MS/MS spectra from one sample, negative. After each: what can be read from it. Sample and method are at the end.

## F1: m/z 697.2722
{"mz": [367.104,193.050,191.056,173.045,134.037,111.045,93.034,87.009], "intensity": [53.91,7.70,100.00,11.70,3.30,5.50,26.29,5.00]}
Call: Best ion formula, uncertain: C33H45O16-. Energy setting: 27.5.
Assigned peaks: m/z 87.009 C3H3O3-; m/z 93.034 C6H5O-; m/z 111.045 C6H7O2-; m/z 173.045 C7H9O5-; m/z 191.056 C7H11O6-; m/z 193.050 C10H9O4-; m/z 367.104 C17H19O9-

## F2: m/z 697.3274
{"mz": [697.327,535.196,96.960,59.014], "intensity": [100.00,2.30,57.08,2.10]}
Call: No confident match or formula. Energy setting: 27.5.

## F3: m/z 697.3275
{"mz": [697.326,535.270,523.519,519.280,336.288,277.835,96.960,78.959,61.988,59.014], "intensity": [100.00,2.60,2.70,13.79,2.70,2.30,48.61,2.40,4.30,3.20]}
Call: Unassigned. Energy setting: 27.5.

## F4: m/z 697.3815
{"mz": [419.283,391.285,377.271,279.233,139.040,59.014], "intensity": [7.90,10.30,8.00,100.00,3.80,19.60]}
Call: Unassigned. Energy setting: 27.5.

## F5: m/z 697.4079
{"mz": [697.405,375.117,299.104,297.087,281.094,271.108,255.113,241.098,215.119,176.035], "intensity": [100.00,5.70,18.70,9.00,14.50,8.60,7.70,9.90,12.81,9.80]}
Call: Unassigned. Energy setting: 27.5.

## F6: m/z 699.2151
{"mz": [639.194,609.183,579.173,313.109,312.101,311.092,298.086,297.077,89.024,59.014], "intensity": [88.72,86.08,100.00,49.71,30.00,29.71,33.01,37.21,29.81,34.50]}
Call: Best ion formula, uncertain: C31H39O18-. Energy setting: 27.5.
Assigned peaks: m/z 59.014 C2H3O2-; m/z 89.024 C3H5O3-; m/z 297.077 C17H13O5-; m/z 298.086 C17H14O5-•; m/z 311.092 C18H15O5-; m/z 312.101 C18H16O5-•; m/z 313.109 C18H17O5-; m/z 579.173 C27H31O14-; m/z 609.183 C28H33O15-; m/z 639.194 C29H35O16-

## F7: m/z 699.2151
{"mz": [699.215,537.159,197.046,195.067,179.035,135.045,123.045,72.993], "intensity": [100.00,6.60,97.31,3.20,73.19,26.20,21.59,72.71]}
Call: Ion C31H39O18-, likely [M-H]- of C31H40O18; structure open. Energy setting: 27.5.
Assigned peaks: m/z 72.993 C2HO3-; m/z 123.045 C7H7O2-; m/z 135.045 C8H7O2-; m/z 179.035 C9H7O4-; m/z 197.046 C9H9O5-; m/z 699.215 precursor

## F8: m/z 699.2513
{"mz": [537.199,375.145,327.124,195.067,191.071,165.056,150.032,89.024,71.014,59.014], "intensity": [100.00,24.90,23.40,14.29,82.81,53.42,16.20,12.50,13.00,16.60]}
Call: Ion C32H43O17-, likely [M-H]- of C32H44O17; structure open. Energy setting: 27.5.
Assigned peaks: m/z 59.014 C2H3O2-; m/z 71.014 C3H3O2-; m/z 89.024 C3H5O3-; m/z 150.032 C8H6O3-•; m/z 165.056 C9H9O3-; m/z 191.071 C11H11O3-; m/z 195.067 C10H11O4-; m/z 327.124 C19H19O5-; m/z 375.145 C20H23O7-; m/z 537.199 C26H33O12-

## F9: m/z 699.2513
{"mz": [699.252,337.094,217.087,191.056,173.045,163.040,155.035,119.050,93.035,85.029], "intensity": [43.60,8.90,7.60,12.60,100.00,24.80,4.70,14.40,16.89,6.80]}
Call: Best ion formula, uncertain: C32H43O17-. Energy setting: 27.5.
Assigned peaks: m/z 85.029 C4H5O2-; m/z 93.035 C6H5O-; m/z 119.050 C8H7O-; m/z 155.035 C7H7O4-; m/z 163.040 C9H7O3-; m/z 173.045 C7H9O5-; m/z 191.056 C7H11O6-; m/z 217.087 C13H13O3-; m/z 337.094 C16H17O8-; m/z 699.252 precursor

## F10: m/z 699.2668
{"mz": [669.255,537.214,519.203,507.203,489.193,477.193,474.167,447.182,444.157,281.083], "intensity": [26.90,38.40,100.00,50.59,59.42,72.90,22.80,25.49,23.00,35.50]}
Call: Ion C36H43O14-, likely [M-H]- of C36H44O14; structure open. Likely class: 2-arylbenzofuran flavonoids. Energy setting: 27.5.
Assigned peaks: m/z 281.083 C17H13O4-; m/z 444.157 C27H24O6-•; m/z 447.182 C27H27O6-; m/z 474.167 C28H26O7-•; m/z 477.193 C28H29O7-; m/z 489.193 C29H29O7-; m/z 507.203 C29H31O8-; m/z 519.203 C30H31O8-; m/z 537.214 C30H33O9-; m/z 669.255 C35H41O13-

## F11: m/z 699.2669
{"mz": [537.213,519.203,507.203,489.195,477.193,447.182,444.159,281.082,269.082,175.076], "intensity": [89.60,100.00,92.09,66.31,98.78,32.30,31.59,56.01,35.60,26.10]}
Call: Ion C36H43O14-, likely [M-H]- of C36H44O14; structure open. Energy setting: 27.5.
Assigned peaks: m/z 175.076 C11H11O2-; m/z 269.082 C16H13O4-; m/z 281.082 C17H13O4-; m/z 444.159 C27H24O6-•; m/z 447.182 C27H27O6-; m/z 477.193 C28H29O7-; m/z 507.203 C29H31O8-; m/z 519.203 C30H31O8-; m/z 537.213 C30H33O9-

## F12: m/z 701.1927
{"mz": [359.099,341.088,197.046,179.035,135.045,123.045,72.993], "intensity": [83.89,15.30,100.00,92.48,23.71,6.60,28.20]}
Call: Ion C30H37O19-, likely [M-H]- of C30H38O19; structure open. Energy setting: 27.5.
Assigned peaks: m/z 72.993 C2HO3-; m/z 123.045 C7H7O2-; m/z 135.045 C8H7O2-; m/z 179.035 C9H7O4-; m/z 197.046 C9H9O5-; m/z 341.088 C15H17O9-; m/z 359.099 C15H19O10-

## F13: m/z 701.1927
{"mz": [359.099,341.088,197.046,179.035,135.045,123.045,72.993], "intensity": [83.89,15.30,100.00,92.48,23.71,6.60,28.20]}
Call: Ion C30H37O19-, likely [M-H]- of C30H38O19; structure open. Energy setting: 27.5.
Assigned peaks: m/z 72.993 C2HO3-; m/z 123.045 C7H7O2-; m/z 135.045 C8H7O2-; m/z 179.035 C9H7O4-; m/z 197.046 C9H9O5-; m/z 341.088 C15H17O9-; m/z 359.099 C15H19O10-

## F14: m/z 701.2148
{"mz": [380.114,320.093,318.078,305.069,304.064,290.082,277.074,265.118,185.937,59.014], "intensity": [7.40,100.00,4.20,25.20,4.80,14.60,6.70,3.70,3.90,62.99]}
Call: No confident match or formula. Energy setting: 27.5.

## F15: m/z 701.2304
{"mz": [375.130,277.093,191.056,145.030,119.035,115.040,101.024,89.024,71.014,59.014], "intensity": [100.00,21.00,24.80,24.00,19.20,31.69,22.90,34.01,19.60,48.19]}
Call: Best ion formula, uncertain: C31H41O18-. Energy setting: 27.5.
Assigned peaks: m/z 59.014 C2H3O2-; m/z 71.014 C3H3O2-; m/z 89.024 C3H5O3-; m/z 101.024 C4H5O3-; m/z 115.040 C5H7O3-; m/z 119.035 C4H7O4-; m/z 145.030 C9H5O2-; m/z 191.056 C7H11O6-; m/z 277.093 C11H17O8-; m/z 375.130 C16H23O10-

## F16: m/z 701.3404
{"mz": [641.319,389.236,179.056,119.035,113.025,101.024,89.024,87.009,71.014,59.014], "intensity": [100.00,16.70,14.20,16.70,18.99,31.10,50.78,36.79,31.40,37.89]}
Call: Ion C34H53O15-, likely [M+CH3COO]- of C32H50O13; structure open. Energy setting: 27.5.
Ranked candidates for C32H50O13 [M+CH3COO]-: 16% Steviolbioside, C=C1CC23CCC4C(C)(C(=O)O)CCCC4(C)C2CCC1(OC1OC(CO)C(O)C(O)C1OC1OC(CO)C(O)C(O)C1O)C3; 84% none of these
Assigned peaks: m/z 59.014 C2H3O2-; m/z 71.014 C3H3O2-; m/z 87.009 C3H3O3-; m/z 89.024 C3H5O3-; m/z 101.024 C4H5O3-; m/z 113.025 C5H5O3-; m/z 119.035 C4H7O4-; m/z 179.056 C6H11O6-; m/z 641.319 C32H49O13-

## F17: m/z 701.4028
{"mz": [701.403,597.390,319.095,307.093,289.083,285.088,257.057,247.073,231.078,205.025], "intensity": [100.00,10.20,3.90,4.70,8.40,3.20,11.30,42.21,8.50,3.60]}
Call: Unassigned. Energy setting: 27.5.

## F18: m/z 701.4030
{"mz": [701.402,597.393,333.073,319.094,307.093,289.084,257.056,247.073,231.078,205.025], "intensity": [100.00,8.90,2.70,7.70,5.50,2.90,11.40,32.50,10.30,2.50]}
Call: Unassigned. Energy setting: 27.5.

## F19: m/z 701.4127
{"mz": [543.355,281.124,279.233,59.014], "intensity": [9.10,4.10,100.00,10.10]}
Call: Not annotated. Energy setting: 27.5.

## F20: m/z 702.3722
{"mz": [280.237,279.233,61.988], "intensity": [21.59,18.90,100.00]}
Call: Unassigned. Energy setting: 27.5.

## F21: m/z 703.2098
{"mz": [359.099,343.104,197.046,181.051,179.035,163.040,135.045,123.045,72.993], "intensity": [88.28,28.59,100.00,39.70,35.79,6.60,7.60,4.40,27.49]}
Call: Composition C30H39O19-; not identified further. Energy setting: 27.5.
Assigned peaks: m/z 72.993 C2HO3-; m/z 123.045 C7H7O2-; m/z 135.045 C8H7O2-; m/z 163.040 C9H7O3-; m/z 179.035 C9H7O4-; m/z 181.051 C9H9O4-; m/z 197.046 C9H9O5-; m/z 343.104 C15H19O9-; m/z 359.099 C15H19O10-

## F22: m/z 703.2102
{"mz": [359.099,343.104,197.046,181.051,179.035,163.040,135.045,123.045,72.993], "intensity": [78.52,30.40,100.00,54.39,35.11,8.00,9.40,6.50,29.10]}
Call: Composition C30H39O19-; not identified further. Energy setting: 27.5.
Assigned peaks: m/z 72.993 C2HO3-; m/z 123.045 C7H7O2-; m/z 135.045 C8H7O2-; m/z 163.040 C9H7O3-; m/z 179.035 C9H7O4-; m/z 181.051 C9H9O4-; m/z 197.046 C9H9O5-; m/z 343.104 C15H19O9-; m/z 359.099 C15H19O10-

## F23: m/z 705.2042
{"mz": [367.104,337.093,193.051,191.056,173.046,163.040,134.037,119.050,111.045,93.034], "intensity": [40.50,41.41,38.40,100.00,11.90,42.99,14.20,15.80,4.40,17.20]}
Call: Composition C33H37O17-; not identified further. Likely class: Organooxygen compounds. Energy setting: 27.5.
Assigned peaks: m/z 93.034 C6H5O-; m/z 111.045 C6H7O2-; m/z 119.050 C8H7O-; m/z 134.037 C8H6O2-•; m/z 163.040 C9H7O3-; m/z 173.046 C7H9O5-; m/z 191.056 C7H11O6-; m/z 193.051 C10H9O4-; m/z 337.093 C16H17O8-; m/z 367.104 C17H19O9-

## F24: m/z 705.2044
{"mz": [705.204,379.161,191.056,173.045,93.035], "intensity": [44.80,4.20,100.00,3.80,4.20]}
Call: Best ion formula, uncertain: C33H37O17-. Energy setting: 27.5.
Assigned peaks: m/z 93.035 C6H5O-; m/z 191.056 C7H11O6-; m/z 379.161 C16H27O10-; m/z 705.204 precursor

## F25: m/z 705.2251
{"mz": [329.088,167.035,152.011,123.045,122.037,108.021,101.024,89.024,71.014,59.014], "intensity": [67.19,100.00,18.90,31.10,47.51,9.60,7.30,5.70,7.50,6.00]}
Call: Formula C30H42O19 ([M-H]-), rings plus double bonds: 10. No structure assigned. Energy setting: 27.5.
Assigned peaks: m/z 59.014 C2H3O2-; m/z 71.014 C3H3O2-; m/z 89.024 C3H5O3-; m/z 101.024 C4H5O3-; m/z 122.037 C7H6O2-•; m/z 123.045 C7H7O2-; m/z 152.011 C7H4O4-•; m/z 167.035 C8H7O4-; m/z 329.088 C14H17O9-

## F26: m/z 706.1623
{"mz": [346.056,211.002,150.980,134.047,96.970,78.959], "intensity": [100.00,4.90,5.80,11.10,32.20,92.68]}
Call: No annotation. Energy setting: 27.5.

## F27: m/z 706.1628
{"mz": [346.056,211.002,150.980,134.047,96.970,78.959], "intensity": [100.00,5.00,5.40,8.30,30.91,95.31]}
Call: No confident match or formula. Energy setting: 27.5.

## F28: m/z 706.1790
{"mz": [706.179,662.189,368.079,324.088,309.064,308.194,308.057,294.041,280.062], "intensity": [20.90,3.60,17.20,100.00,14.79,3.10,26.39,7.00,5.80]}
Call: Not annotated. Energy setting: 27.5.

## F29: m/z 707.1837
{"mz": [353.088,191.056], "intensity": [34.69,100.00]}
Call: Composition C32H35O18-; not identified further. Energy setting: 27.5.
Assigned peaks: m/z 191.056 C7H11O6-; m/z 353.088 C16H17O9-

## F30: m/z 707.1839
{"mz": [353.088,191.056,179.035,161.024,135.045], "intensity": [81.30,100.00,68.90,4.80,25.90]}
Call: Composition C32H35O18-; not identified further. Energy setting: 27.5.
Assigned peaks: m/z 135.045 C8H7O2-; m/z 161.024 C9H5O3-; m/z 179.035 C9H7O4-; m/z 191.056 C7H11O6-; m/z 353.088 C16H17O9-

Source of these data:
Species named by the depositors: Coptis chinensis
MS platform: Q Exactive
Title: Reference metabolome of Coptis chinensis, several tissues, redundant spectra removed
